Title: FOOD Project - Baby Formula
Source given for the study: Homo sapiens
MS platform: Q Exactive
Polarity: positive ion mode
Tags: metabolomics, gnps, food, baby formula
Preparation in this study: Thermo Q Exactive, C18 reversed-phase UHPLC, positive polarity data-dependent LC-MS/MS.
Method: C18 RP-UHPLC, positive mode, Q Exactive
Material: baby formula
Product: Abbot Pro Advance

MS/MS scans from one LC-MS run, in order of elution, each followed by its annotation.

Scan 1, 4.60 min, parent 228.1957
193.1586(31%) C13H21O+ (loss of H2O + NH3), 175.1481(69%) C13H19+ (loss of 2 H2O + NH3), 133.1010(21%) C10H13+ (loss of C3H13NO2), 109.1012(69%) C8H13+ (loss of C5H13NO2), 97.1012(30%) C7H13+ (loss of C6H13NO2), 95.0855(100%) C7H11+ (loss of C6H15NO2), 83.0856(38%) C6H11+ (loss of C7H15NO2), 81.0700(50%) C6H9+ (loss of C7H17NO2), 69.0702(21%) C5H9+ (loss of C8H17NO2), 67.0546(29%) C5H7+ (loss of C8H19NO2)
Annotation: Composition C13H26NO2+; not identified further. Class: Fatty Acyls.

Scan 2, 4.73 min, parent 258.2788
258.2791(33%) precursor, 241.2721(8%), 240.2685(100%) C16H34N+ (loss of H2O), 140.0684(13%), 97.1013(13%) C7H13+ (loss of C9H23NO), 83.0856(18%) C6H11+ (loss of C10H25NO), 71.0858(5%) C5H11+ (loss of C11H25NO), 69.0702(19%) C5H9+ (loss of C11H27NO), 57.0704(6%) C4H9+, 55.0547(8%) C4H7+
Annotation: C16H36NO+; most likely C16H35NO as [M+H]+. No structure assigned.
Possible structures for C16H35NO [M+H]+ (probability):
1-aminohexadecan-2-ol, CCCCCCCCCCCCCCC(O)CN 22%
CCCCCCCCCCCCC(O)CCCN (in silico) 3%
none of these 75%

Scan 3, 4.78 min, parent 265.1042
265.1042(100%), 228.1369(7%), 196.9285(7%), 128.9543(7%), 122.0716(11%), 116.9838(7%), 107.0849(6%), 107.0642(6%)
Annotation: No confident match or formula.

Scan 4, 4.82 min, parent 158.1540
158.1540(100%) precursor, 146.9612(4%), 128.9506(5%), 125.0025(14%), 106.9919(6%), 102.0913(37%) C5H12NO+ (loss of C4H8), 97.0076(5%), 73.0287(3%), 57.0703(9%) C4H9+ (loss of C5H11NO), 55.9349(4%)
Annotation: Composition C9H20NO+; not identified further.

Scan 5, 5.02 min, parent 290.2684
290.2685(100%) precursor, 243.2513(3%), 242.2478(43%) C15H32NO+ (loss of CH4O2), 122.0812(8%) C4H12NO3+ (loss of C12H24), 118.0859(5%) C5H12NO2+ (loss of C11H24O), 88.0759(8%) C4H10NO+, 74.0603(8%) C3H8NO+, 58.0656(5%) C3H8N+, 57.0704(6%) C4H9+, 56.0499(6%) C3H6N+
Annotation: Composition C16H36NO3+; not identified further. Class: Organonitrogen compounds.

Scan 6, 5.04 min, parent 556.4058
357.0435(7%), 175.1331(12%) C9H19O3+, 117.0910(37%) C6H13O2+, 115.0751(32%) C6H11O2+, 97.0643(7%) C6H9O+, 59.0496(100%) C3H7O+, 59.0127(5%) C2H3O2+, 57.0341(6%) C3H5O+
Annotation: C27H58NO10+; most likely C27H54O10 as [M+NH4]+. No structure assigned. Class: Organooxygen compounds.
Possible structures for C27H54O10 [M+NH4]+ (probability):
CC(O)COC(C)COC(C)COC(C)COC(C)COC(C)COC(C)COC(C)COCC1CO1 (in silico) 11%
CC(CO)OCC(C)OCC(C)OCC(C)OCC(C)OCC(C)OCC(C)OCC(C)OCC1CO1 (in silico) 3%
none of these 86%

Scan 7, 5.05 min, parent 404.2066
147.0650(8%) C6H11O4+, 129.0547(4%) C6H9O3+, 121.0647(44%) C8H9O+, 119.0494(17%) C8H7O+, 105.0700(100%) C8H9+, 80.9482(3%), 69.0338(12%) C4H5O+
Annotation: C22H30NO6+; most likely C22H26O6 as [M+NH4]+. No structure assigned.
Possible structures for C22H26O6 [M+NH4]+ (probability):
Cc1ccc(C2OC3COC(c4ccc(C)cc4)OC3C(C(O)CO)O2)cc1 47%
Cc1ccc(C2OCC(C(O)C(O)C3COC(c4ccc(C)cc4)O3)O2)cc1 9%
Cc1ccccc1C1OC2COC(c3ccccc3C)OC2C(C(O)CO)O1 4%
Cc1ccc(C2OCC(C3OC(c4ccc(C)cc4)OC3C(O)CO)O2)cc1 3%
none of these 37%

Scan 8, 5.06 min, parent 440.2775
440.2740(6%) precursor, 422.2695(5%), 270.0593(4%), 234.1443(3%), 184.0734(100%) C5H15NO4P+, 147.9461(3%), 104.1070(91%) C5H14NO+, 90.9764(4%), 86.0965(18%) C5H12N+, 60.0810(4%) C3H10N+
Annotation: Level 3: LPC 12:0 | C20H42NO7P | [M+H]+.

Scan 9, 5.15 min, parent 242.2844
242.2842(100%) precursor, 202.0391(5%), 201.2409(31%), 200.2371(84%) C13H30N+ (loss of C3H6), 177.9799(7%), 159.9691(20%), 115.9795(6%), 80.9481(6%), 71.0858(20%) C5H11+ (loss of C11H25N), 57.0703(31%) C4H9+ (loss of C12H27N)
Annotation: Composition C16H36N+; not identified further. Class: Organonitrogen compounds.

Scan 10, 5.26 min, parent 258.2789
258.2787(51%) precursor, 241.2727(4%), 240.2684(100%) C16H34N+ (loss of H2O), 140.0683(11%), 97.1012(15%) C7H13+ (loss of C9H23NO), 83.0856(22%) C6H11+ (loss of C10H25NO), 80.9481(4%), 69.0702(16%) C5H9+ (loss of C11H27NO), 57.0704(4%) C4H9+, 55.0548(9%) C4H7+
Annotation: C16H36NO+; most likely C16H35NO as [M+H]+. No structure assigned.
Possible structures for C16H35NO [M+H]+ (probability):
1-aminohexadecan-2-ol, CCCCCCCCCCCCCCC(O)CN 22%
CCCCCCCCCCCCC(O)CCCN (in silico) 3%
none of these 75%

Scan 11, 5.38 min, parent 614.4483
531.8923(4%), 242.9634(4%), 224.7502(4%), 175.1325(16%) C9H19O3+, 117.0910(45%) C6H13O2+, 115.0753(20%) C6H11O2+, 99.0813(3%), 59.0496(100%) C3H7O+, 58.9713(3%), 57.0340(5%) C3H5O+
Annotation: C30H64NO11+; most likely C30H60O11 as [M+NH4]+. No structure assigned. Class: Organooxygen compounds.
Possible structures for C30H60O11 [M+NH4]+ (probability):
CC(O)COC(C)COC(C)COC(C)COC(C)COC(C)COC(C)COC(C)COC(C)COCC1CO1 (in silico) 16%
CC(CO)OCC(C)OCC(C)OCC(C)OCC(C)OCC(C)OCC(C)OCC(C)OCC(C)OCC1CO1 (in silico) 6%
none of these 78%

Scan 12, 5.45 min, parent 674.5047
476.3511(4%), 361.4275(4%), 242.3038(3%), 235.9203(4%), 175.1329(13%) C9H19O3+, 117.0909(45%) C6H13O2+, 115.0753(4%), 59.0496(100%) C3H7O+, 57.0340(4%)
Annotation: [M+NH4]+ of C33H68O12: PPG (11), CC(O)COC(C)COC(C)COC(C)COC(C)COC(C)COC(C)COC(C)COC(C)COC(C)COC(C)CO. Class: Organooxygen compounds.
Possible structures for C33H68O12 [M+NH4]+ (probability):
PPG (11), CC(O)COC(C)COC(C)COC(C)COC(C)COC(C)COC(C)COC(C)COC(C)COC(C)COC(C)CO 93%
none of these 7%
